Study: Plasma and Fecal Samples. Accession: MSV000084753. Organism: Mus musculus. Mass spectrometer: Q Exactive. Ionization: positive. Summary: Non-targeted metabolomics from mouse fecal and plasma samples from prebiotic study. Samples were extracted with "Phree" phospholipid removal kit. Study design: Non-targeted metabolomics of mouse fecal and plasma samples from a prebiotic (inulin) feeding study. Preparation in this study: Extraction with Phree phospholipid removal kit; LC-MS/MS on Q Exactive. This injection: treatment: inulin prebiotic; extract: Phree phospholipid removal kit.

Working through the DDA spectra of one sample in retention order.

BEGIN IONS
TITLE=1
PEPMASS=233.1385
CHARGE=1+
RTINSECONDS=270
76.040 272
91.055 177 C7H7+ loss of C4H14O5
105.070 132 C8H9+ loss of C3H12O5
107.086 188 C8H11+ loss of C3H10O5
109.102 410 C8H13+ loss of C3H8O5
133.101 999 C10H13+ loss of CH8O5
140.115 118
151.112 729 C10H15O+ loss of CH6O4
161.096 167 C11H13O+ loss of H8O4
169.122 150 C10H17O2+ loss of CH2O2 + H2O
179.107 253 C11H15O2+ loss of 3 H2O
197.117 118 C11H17O3+ loss of 2 H2O
215.128 435 C11H19O4+ loss of H2O
215.147 170
END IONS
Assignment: Likely formula C11H20O5 ([M+H]+, ion C11H21O5+).
Possible structures for C11H20O5 [M+H]+ (probability): 3-hydroxyundecanedioic acid, O=C(O)CCCCCCCC(O)CC(=O)O: 45% | not listed: 55%

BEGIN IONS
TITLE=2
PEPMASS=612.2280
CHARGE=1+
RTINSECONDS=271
81.034 72 C5H5O+
145.065 75 C10H9O+
167.070 315 C9H11O3+
173.060 447 C11H9O2+
190.063 126 C11H10O3+•
203.071 56 C12H11O3+
205.086 999 C12H13O3+
217.086 325 C13H13O3+
235.097 266 C13H15O4+
247.097 75 C14H15O4+
265.107 262 C14H17O5+
330.110 62
383.149 100 C22H23O6+
401.160 80 C22H25O7+
END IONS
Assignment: Likely formula C28H34O14 ([M+NH4]+, ion C28H38NO14+). Class: Lignan glycosides.
Possible structures for C28H34O14 [M+NH4]+ (probability): COc1cc(C2OCC3C(c4cc(OC)c(OC5OC(C(=O)O)C(O)C(O)C5O)c(OC)c4)OCC23)cc(OC)c1O (in silico): 10% | not listed: 90%

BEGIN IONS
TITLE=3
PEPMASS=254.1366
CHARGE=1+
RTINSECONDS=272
98.022 191 C2H5NNaO2+ loss of C9H16O2
114.067 43
114.128 21
164.080 21
179.104 530 C9H16NaO2+ loss of C2H5NO2
190.131 28
197.115 17
208.143 36
218.126 37
222.110 42 C10H17NNaO3+ loss of CH4O
236.125 542 C11H19NNaO3+ loss of H2O
236.176 258
254.136 999 C11H21NNaO4+ precursor
END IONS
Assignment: Likely formula C11H21NO4 ([M+Na]+, ion C11H21NNaO4+). Class: Carboxylic acids and derivatives.

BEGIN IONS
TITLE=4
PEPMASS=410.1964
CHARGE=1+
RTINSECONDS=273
108.081 50 C7H10N+
137.060 63 C8H9O2+
161.060 31
265.086 32
290.212 37
297.112 54 C18H17O4+ loss of C6H11NO
297.146 32
305.117 35
308.104 28
362.139 35
377.162 211 C23H23NO4+•
380.186 231 C23H26NO4+ loss of CH2O
392.186 907 C24H26NO4+ loss of H2O
410.195 999 C24H28NO5+ precursor
END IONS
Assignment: Likely formula C24H27NO5 ([M+H]+, ion C24H28NO5+).

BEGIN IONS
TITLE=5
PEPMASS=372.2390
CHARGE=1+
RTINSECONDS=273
81.071 60 C6H9+
85.029 240 C4H5O2+
99.045 93 C5H7O2+
105.070 46 C8H9+
107.086 59 C8H11+
109.102 59 C8H13+
125.096 107 C8H13O+
133.101 154 C10H13+
144.102 49 C7H14NO2+
151.112 75 C10H15O+
213.076 81 C10H13O5+ loss of C9H21NO
239.091 54
295.154 63 C16H23O5+ loss of C3H11NO
372.239 999 C19H34NO6+ precursor
END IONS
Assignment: [M+H]+ of CAR 12:2;O2, C19H33NO6 (rule-based lipid annotation).

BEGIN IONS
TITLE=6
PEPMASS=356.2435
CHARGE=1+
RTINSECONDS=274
79.055 49 C6H7+
85.029 667 C4H5O2+
93.070 112 C7H9+
107.086 62 C8H11+
125.060 34 C7H9O2+
133.101 69 C10H13+
135.117 476 C10H15+
144.102 43 C7H14NO2+
149.133 81 C11H17+
159.117 34 C12H15+ loss of C7H19NO5
177.128 93 C12H17O+ loss of C7H17NO4
209.081 42
279.159 53 C16H23O4+ loss of C3H11NO
356.243 999 C19H34NO5+ precursor
END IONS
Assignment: Fragments are those of a acylcarnitine. Mass fits CAR 12:2;O, C19H33NO5, as [M+H]+.

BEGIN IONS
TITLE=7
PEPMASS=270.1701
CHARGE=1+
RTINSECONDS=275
76.040 999 C2H6NO2+ loss of C12H18O2
79.055 182 C6H7+ loss of C8H17NO4
93.070 443 C7H9+ loss of C7H15NO4
107.086 376 C8H11+ loss of C6H13NO4
133.101 404 C10H13+ loss of C4H11NO4
135.117 876 C10H15+ loss of C4H9NO4
149.132 653 C11H17+ loss of C3H7NO4
151.112 182 C10H15O+ loss of C4H9NO3
153.127 439 C10H17O+ loss of C4H7NO3
159.117 163 C12H15+ loss of C2H9NO4
177.127 743 C12H17O+ loss of C2H7NO3
206.154 178 C13H20NO+ loss of CH2O2 + H2O
252.159 397 C14H22NO3+ loss of H2O
270.170 363 C14H24NO4+ precursor
END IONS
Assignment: Ion formula C14H24NO4+; adduct and structure open. Class: Carboxylic acids and derivatives.

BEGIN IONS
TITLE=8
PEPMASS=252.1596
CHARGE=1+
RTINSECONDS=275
76.040 471 C2H6NO2+ loss of C12H16O
79.055 238 C6H7+ loss of C8H15NO3
81.070 160 C6H9+ loss of C8H13NO3
91.055 109
93.070 608 C7H9+ loss of C7H13NO3
107.086 449 C8H11+ loss of C6H11NO3
121.101 122 C9H13+ loss of C5H9NO3
133.101 360 C10H13+ loss of C4H9NO3
135.117 946 C10H15+ loss of C4H7NO3
149.132 999 C11H17+ loss of C3H5NO3
159.117 124 C12H15+ loss of C2H7NO3
177.127 846 C12H17O+ loss of C2H5NO2
206.154 277 C13H20NO+ loss of CH2O2
252.159 822 C14H22NO3+ precursor
END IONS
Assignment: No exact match. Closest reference: *N=CC(=O)O with * = one 8:1 acyl chain ([M+H]+ 198.1125), shifted by +54.0470 (+C4H6). That gives C14H21NO3 ([M+H]+). The formula is firmer than the structure. May be an in-source fragment of 7.

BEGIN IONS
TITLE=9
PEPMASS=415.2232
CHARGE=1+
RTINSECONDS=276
107.050 258 C7H7O+
137.060 380 C8H9O2+
149.060 103 C9H9O2+
179.070 111 C10H11O3+
219.149 44 C13H19N2O+ loss of C10H12O4
220.133 999 C13H18NO2+ loss of C10H13NO3
237.160 703 C13H21N2O2+ loss of C10H10O3
249.160 54 C14H21N2O2+ loss of C9H10O3
250.144 804 C14H20NO3+ loss of C9H11NO2
267.170 616 C14H23N2O3+ loss of C9H8O2
415.225 475 C23H31N2O5+ precursor
END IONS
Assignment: Likely formula C23H30N2O5 ([M+H]+, ion C23H31N2O5+). Class: Phenols.
Possible structures for C23H30N2O5 [M+H]+ (probability): COc1cc(CCC(=O)NCCCCNC(=O)CCc2ccc(O)cc2)ccc1O (in silico): 20% | not listed: 80%

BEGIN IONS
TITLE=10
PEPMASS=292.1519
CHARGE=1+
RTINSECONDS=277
93.070 92 C7H9+ loss of C7H14NNaO4
95.050 47 C6H7O+ loss of C8H16NNaO3
95.086 64 C7H11+ loss of C7H12NNaO4
99.081 38 C6H11O+ loss of C8H12NNaO3
111.081 242 C7H11O+ loss of C7H12NNaO3
123.081 77 C8H11O+ loss of C6H12NNaO3
137.096 34 C9H13O+ loss of C5H10NNaO3
139.076 394 C8H11O2+ loss of C6H12NNaO2
155.107 57 C9H15O2+ loss of C5H8NNaO2
157.086 63 C8H13O3+ loss of C6H10NNaO
195.138 72 C12H19O2+ loss of C2H4NNaO2
221.154 78 C14H21O2+ loss of H2NNaO2
239.164 33 C14H23O3+ loss of NNaO
292.152 999 C14H23NNaO4+ precursor
END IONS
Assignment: Ion formula C14H23NNaO4+; adduct and structure open. Class: Carboxylic acids and derivatives. Another ion of the same compound would help confirm this.

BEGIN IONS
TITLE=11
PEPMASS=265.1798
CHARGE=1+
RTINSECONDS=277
79.055 168 C6H7+ loss of C10H18O3
81.071 594 C6H9+ loss of C10H16O3
85.065 155 C5H9O+ loss of C11H16O2
93.070 146 C7H9+ loss of C9H16O3
95.050 160 C6H7O+ loss of C10H18O2
95.086 130 C7H11+ loss of C9H14O3
99.081 122 C6H11O+ loss of C10H14O2
109.065 227 C7H9O+ loss of C9H16O2
127.076 141 C7H11O2+ loss of C9H14O
131.086 160 C10H11+ loss of C6H14O3
149.096 305 C10H13O+ loss of C6H12O2
151.112 999 C10H15O+ loss of C6H10O2
247.169 257 C16H23O2+ loss of H2O
265.181 190 C16H25O3+ precursor
END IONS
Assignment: Ion formula C16H25O3+; adduct and structure open.

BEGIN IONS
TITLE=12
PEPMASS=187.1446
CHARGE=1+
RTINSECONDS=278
81.071 21
83.086 23 C6H11+ loss of C3H8N2O2
100.113 568 C6H14N+ loss of C3H5NO2
109.102 66 C8H13+ loss of CH6N2O2
126.092 29 C7H12NO+ loss of C2H7NO
126.128 35 C8H16N+ loss of CH3NO2
141.128 25
143.118 137 C7H15N2O+ loss of C2H4O
169.134 286 C9H17N2O+ loss of H2O
187.144 999 C9H19N2O2+ precursor
END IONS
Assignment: Ion formula C9H19N2O2+; adduct and structure open.

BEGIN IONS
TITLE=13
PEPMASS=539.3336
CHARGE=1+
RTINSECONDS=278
76.040 737 C2H6NO2+
93.070 225 C7H9+
107.086 202 C8H11+
118.050 110 C4H8NO3+
133.101 276 C10H13+
135.117 615 C10H15+
149.133 501 C11H17+
153.128 304 C10H17O+
159.117 104 C12H15+
177.128 745 C12H17O+
195.138 120 C12H19O2+
206.154 182 C13H20NO+
252.160 910 C14H22NO3+
270.170 999 C14H24NO4+
END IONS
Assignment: Ion formula C28H47N2O8+; adduct and structure open. Class: Carboxylic acids and derivatives.

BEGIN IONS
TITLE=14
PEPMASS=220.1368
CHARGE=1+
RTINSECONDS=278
81.071 37
83.086 172 C6H11+ loss of C4H11NO2S
97.102 612 C7H13+ loss of C3H9NO2S
107.086 83 C8H11+ loss of C2H11NO2S
115.058 67 C6H11S+ loss of C4H11NO2
125.096 910 C8H13O+ loss of C2H9NOS
143.107 271 C8H15O2+ loss of C2H7NS
203.110 999 C10H19O2S+ loss of NH3
END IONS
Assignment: Ion formula C10H22NO2S+; adduct and structure open. Class: Lactones.

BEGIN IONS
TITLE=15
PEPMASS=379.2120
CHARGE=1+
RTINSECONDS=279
97.065 122 C6H9O+
121.065 921 C8H9O+
123.081 132 C8H11O+
145.101 107 C11H13+
147.117 176 C11H15+
157.101 130 C12H13+
267.174 219 C19H23O+ loss of C2H8O5
268.182 168 C19H24O+•
279.174 234 C20H23O+ loss of CH8O5
297.185 176 C20H25O2+ loss of CH6O4
307.169 302 C21H23O2+ loss of H8O4
325.180 297 C21H25O3+ loss of 3 H2O
343.191 355 C21H27O4+ loss of 2 H2O
379.212 999 C21H31O6+ precursor
END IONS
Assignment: Likely formula C21H30O6 ([M+H]+, ion C21H31O6+). Class: Steroids and steroid derivatives.
Possible structures for C21H30O6 [M+H]+ (probability): CC12CCC(=O)C=C1CCC1C2C(O)CC2(C)C1CCC2(O)C(=O)C(O)O: 15% | 18-hydroxycortisol, CC12CCC(=O)C=C1CCC1C2C(O)CC2(CO)C1CCC2(O)C(=O)CO: 8% | CC12CCC(=O)C=C1CC(O)C1C2C(O)CC2(C)C1CCC2(O)C(=O)CO: 5% | CC12CCC(=O)C=C1CCC1C2C(O)CC23COC(O)(CO)C2(O)CCC13: 5% | CC12CCC(=O)C=C1CCC1C2C(O)CC2(C)C(O)(C(=O)CO)CCC12O: 4% | not listed: 63%

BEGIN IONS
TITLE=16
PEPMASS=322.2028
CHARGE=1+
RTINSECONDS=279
162.022 31
276.196 358 C17H26NO2+ loss of CH2O2
304.191 301 C18H26NO3+ loss of H2O
322.201 999 C18H28NO4+ precursor
END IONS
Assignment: Ion formula C18H28NO4+; adduct and structure open.

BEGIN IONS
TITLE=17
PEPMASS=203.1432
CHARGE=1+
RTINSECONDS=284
91.055 68 C7H7+ loss of C7H12O
105.070 80 C8H9+ loss of C6H10O
119.086 99 C9H11+ loss of C5H8O
129.070 80 C10H9+ loss of C4H10O
131.086 48 C10H11+ loss of C4H8O
133.101 59 C10H13+ loss of C4H6O
143.086 60 C11H11+ loss of C3H8O
147.081 205 C10H11O+ loss of C4H8
147.117 90 C11H15+ loss of C3H4O
159.117 79 C12H15+ loss of C2H4O
161.096 64 C11H13O+ loss of C3H6
175.148 59 C13H19+ loss of CO
185.133 130 C14H17+ loss of H2O
203.143 999 C14H19O+ precursor
END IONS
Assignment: Ion formula C14H19O+; adduct and structure open.

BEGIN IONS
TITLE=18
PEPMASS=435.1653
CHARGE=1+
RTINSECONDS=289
107.050 175 C7H7O+
167.070 999 C9H11O3+
181.050 781 C9H9O4+
187.076 83 C12H11O2+
201.055 69 C12H9O3+
205.086 75 C12H13O3+
221.081 97 C12H13O4+
233.081 477 C13H13O4+
235.097 74 C13H15O4+
251.091 52 C13H15O5+ loss of C9H12O4
263.092 78 C14H15O5+ loss of C8H12O4
355.118 52 C20H19O6+ loss of C2H8O3
387.144 66 C21H23O7+ loss of CH4O2
417.155 338 C22H25O8+ loss of H2O
END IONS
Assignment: Likely formula C22H26O9 ([M+H]+, ion C22H27O9+). Class: Furanoid lignans.
Possible structures for C22H26O9 [M+H]+ (probability): Ciwujiatone, COc1cc(C(=O)C2COC(c3cc(OC)c(O)c(OC)c3)C2CO)cc(OC)c1O: 45% | COc1cc(C2OCC3C2COC3(O)c2cc(OC)c(O)c(OC)c2)cc(OC)c1O (in silico): 3% | not listed: 52%

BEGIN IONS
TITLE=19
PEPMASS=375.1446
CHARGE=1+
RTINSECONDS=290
91.055 268 C7H7+
105.034 210 C7H5O+
109.065 121 C7H9O+
119.049 999 C8H7O+
137.060 169 C8H9O2+
147.044 294 C9H7O2+
151.039 703 C8H7O3+
151.075 799 C9H11O2+
153.055 103 C8H9O3+
161.060 119 C10H9O2+
165.055 87 C9H9O3+
178.062 353 C10H10O3+•
179.070 325 C10H11O3+ loss of C10H12O4
196.073 209 C10H12O4+•
END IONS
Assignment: Likely formula C20H22O7 ([M+H]+, ion C20H23O7+).

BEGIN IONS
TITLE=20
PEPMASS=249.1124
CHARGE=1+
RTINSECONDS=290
129.070 78 C10H9+ loss of C4H8O4
131.086 113 C10H11+ loss of C4H6O4
143.086 31 C11H11+ loss of C3H6O4
157.065 57 C11H9O+ loss of C3H8O3
159.080 241 C11H11O+ loss of C3H6O3
161.096 72 C11H13O+ loss of C3H4O3
171.080 54 C12H11O+ loss of C2H6O3
187.075 189 C12H11O2+ loss of C2H6O2
189.091 103 C12H13O2+ loss of C2H4O2
204.078 114 C12H12O3+•
216.078 39 C13H12O3+•
221.117 37 C13H17O3+ loss of CO
231.102 84 C14H15O3+ loss of H2O
249.112 999 C14H17O4+ precursor
END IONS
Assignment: Ion formula C14H17O4+; adduct and structure open.

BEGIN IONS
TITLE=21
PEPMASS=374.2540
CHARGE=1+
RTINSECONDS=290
81.071 39 C6H9+
85.029 140 C4H5O2+
93.070 73 C7H9+
95.086 43 C7H11+
97.065 61 C6H9O+
107.086 81 C8H11+
109.102 45 C8H13+
127.112 32 C8H15O+
135.117 315 C10H15+
144.102 48 C7H14NO2+
153.127 151 C10H17O+
171.138 110 C10H19O2+
297.170 147 C16H25O5+ loss of C3H11NO
374.254 999 C19H36NO6+ precursor
END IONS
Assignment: [M+H]+ of CAR 12:1;O2, C19H35NO6 (rule-based lipid annotation).

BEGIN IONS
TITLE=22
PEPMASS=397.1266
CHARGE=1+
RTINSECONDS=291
147.044 31
187.037 72 C9H8NaO3+
201.052 82 C10H10NaO3+ loss of C10H12O4
202.060 951 C10H11NaO3+•
218.055 61
367.116 65 C19H20NaO6+ loss of CH2O
379.117 52 C20H20NaO6+ loss of H2O
397.127 999 C20H22NaO7+ precursor
END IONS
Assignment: Likely formula C20H22O7 ([M+Na]+, ion C20H22NaO7+).
Possible structures for C20H22O7 [M+Na]+ (probability): COc1cc(C(=O)C(CO)Oc2ccc(C=CCO)cc2OC)ccc1O (in silico): 20% | not listed: 80%

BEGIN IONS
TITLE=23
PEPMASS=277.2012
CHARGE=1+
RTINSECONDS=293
81.071 303 C6H9+ loss of C8H20O5
93.070 358 C7H9+ loss of C7H20O5
95.086 379 C7H11+ loss of C7H18O5
107.086 290 C8H11+ loss of C6H18O5
113.096 297 C7H13O+ loss of C7H16O4
121.102 515 C9H13+ loss of C5H16O5
135.117 231 C10H15+ loss of C4H14O5
139.112 396 C9H15O+ loss of C5H14O4
163.148 291 C12H19+ loss of C2H10O5
177.164 520 C13H21+ loss of CH8O5
187.148 392 C14H19+ loss of H10O5
205.159 603 C14H21O+ loss of H8O4
223.169 999 C14H23O2+ loss of 3 H2O
241.180 246 C14H25O3+ loss of 2 H2O
END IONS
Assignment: Likely formula C14H28O5 ([M+H]+, ion C14H29O5+).

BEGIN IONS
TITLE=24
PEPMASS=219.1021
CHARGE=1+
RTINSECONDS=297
129.070 119 C10H9+ loss of C3H6O3
131.086 213 C10H11+ loss of C3H4O3
141.070 136 C11H9+ loss of C2H6O3
157.065 132 C11H9O+ loss of C2H6O2
158.073 63
159.081 239 C11H11O+ loss of C2H4O2
169.065 105 C12H9O+ loss of CH6O2
174.068 381 C11H10O2+•
175.075 86 C11H11O2+ loss of C2H4O
186.068 91
189.091 946 C12H13O2+ loss of CH2O
191.107 81 C12H15O2+ loss of CO
201.091 366 C13H13O2+ loss of H2O
219.102 999 C13H15O3+ precursor
END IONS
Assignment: Ion formula C13H15O3+; adduct and structure open.

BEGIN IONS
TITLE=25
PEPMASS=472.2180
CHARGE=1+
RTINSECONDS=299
145.028 118 C9H5O2+
177.055 999 C10H9O3+
339.108 270 C16H19O8+ loss of C6H15NO2
END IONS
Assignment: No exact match. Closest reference: Grandidentoside, O=C(C=Cc1ccc(O)c(O)c1)OC1C(OC2CCCCC2O)OC(CO)C(O)C1O ([M+NH4]+ 458.2021), shifted by +14.0157 (+CH2). Formula C22H30O10, [M+NH4]+. Most simply one more CH2 (methylated form or homolog), position undetermined. The link is tentative.

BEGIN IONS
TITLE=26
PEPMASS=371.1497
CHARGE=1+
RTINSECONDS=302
107.050 133 C7H7O+
129.070 66 C10H9+
161.060 130 C10H9O2+
167.070 999 C9H11O3+
175.075 230 C11H11O2+ loss of C10H12O4
187.075 335 C12H11O2+ loss of C9H12O4
191.070 89 C11H11O3+ loss of C10H12O3
199.075 94 C13H11O2+ loss of C8H12O4
249.091 73 C17H13O2+ loss of C4H10O4
281.117 172 C18H17O3+ loss of C3H6O3
289.086 59 C19H13O3+ loss of C2H10O3
309.112 147 C19H17O4+ loss of C2H6O2
321.112 82 C20H17O4+ loss of CH6O2
341.138 120 C20H21O5+ loss of CH2O
END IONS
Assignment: Ion formula probably C21H23O6+.

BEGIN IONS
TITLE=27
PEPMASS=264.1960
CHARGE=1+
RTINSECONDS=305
83.050 24 C5H7O+ loss of C11H19NO
101.060 111 C5H9O2+ loss of C11H17N
164.144 424 C11H18N+ loss of C5H8O2
264.196 999 C16H26NO2+ precursor
END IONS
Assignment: Ion formula C16H26NO2+; adduct and structure open.

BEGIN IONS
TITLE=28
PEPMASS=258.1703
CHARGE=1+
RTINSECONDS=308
85.029 56 C4H5O2+ loss of C9H19NO2
86.061 458 C4H8NO+ loss of C9H16O3
87.045 87 C4H7O2+ loss of C9H17NO2
93.070 82 C7H9+ loss of C6H15NO4
95.086 353 C7H11+ loss of C6H13NO4
104.071 330 C4H10NO2+ loss of C9H14O2
109.102 183 C8H13+ loss of C5H11NO4
119.086 154 C9H11+ loss of C4H13NO4
137.096 236 C9H13O+ loss of C4H11NO3
144.102 58 C7H14NO2+ loss of C6H10O2
155.107 999 C9H15O2+ loss of C4H9NO2
222.149 108 C13H20NO2+ loss of 2 H2O
240.159 188 C13H22NO3+ loss of H2O
258.170 128 C13H24NO4+ precursor
END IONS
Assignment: Likely formula C13H23NO4 ([M+H]+, ion C13H24NO4+).

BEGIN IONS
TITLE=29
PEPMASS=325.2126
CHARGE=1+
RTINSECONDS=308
82.066 628 C5H8N+
84.081 645 C5H10N+
98.061 152 C5H8NO+
126.092 262 C7H12NO+ loss of C10H17NO3
130.087 66 C6H12NO2+ loss of C11H17NO2
168.139 94 C10H18NO+ loss of C7H11NO3
202.159 74 C14H20N+ loss of C3H9NO4
219.186 314 C14H23N2+ loss of C3H6O4
220.170 999 C14H22NO+ loss of C3H7NO3
237.196 552 C14H25N2O+ loss of C3H4O3
279.207 550 C16H27N2O2+ loss of CH2O2
283.202 206 C15H27N2O3+ loss of C2H2O
307.202 119 C17H27N2O3+ loss of H2O
325.213 503 C17H29N2O4+ precursor
END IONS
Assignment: Ion formula C17H29N2O4+; adduct and structure open. Class: Carboxylic acids and derivatives.

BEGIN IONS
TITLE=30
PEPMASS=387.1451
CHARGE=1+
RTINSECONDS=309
105.070 128 C8H9+
106.042 116 C7H6O+•
131.049 127 C9H7O+
133.065 340 C9H9O+
149.060 633 C9H9O2+
161.060 358 C10H9O2+
167.070 119 C9H11O3+
177.055 999 C10H9O3+
179.070 148 C10H11O3+
191.070 110 C11H11O3+ loss of C10H12O4
192.078 210 C11H12O3+•
193.050 120 C10H9O4+ loss of C11H14O3
207.065 203 C11H11O4+ loss of C10H12O3
215.070 113 C13H11O3+ loss of C8H12O4
END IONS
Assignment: Ion formula C21H23O7+; adduct and structure open.
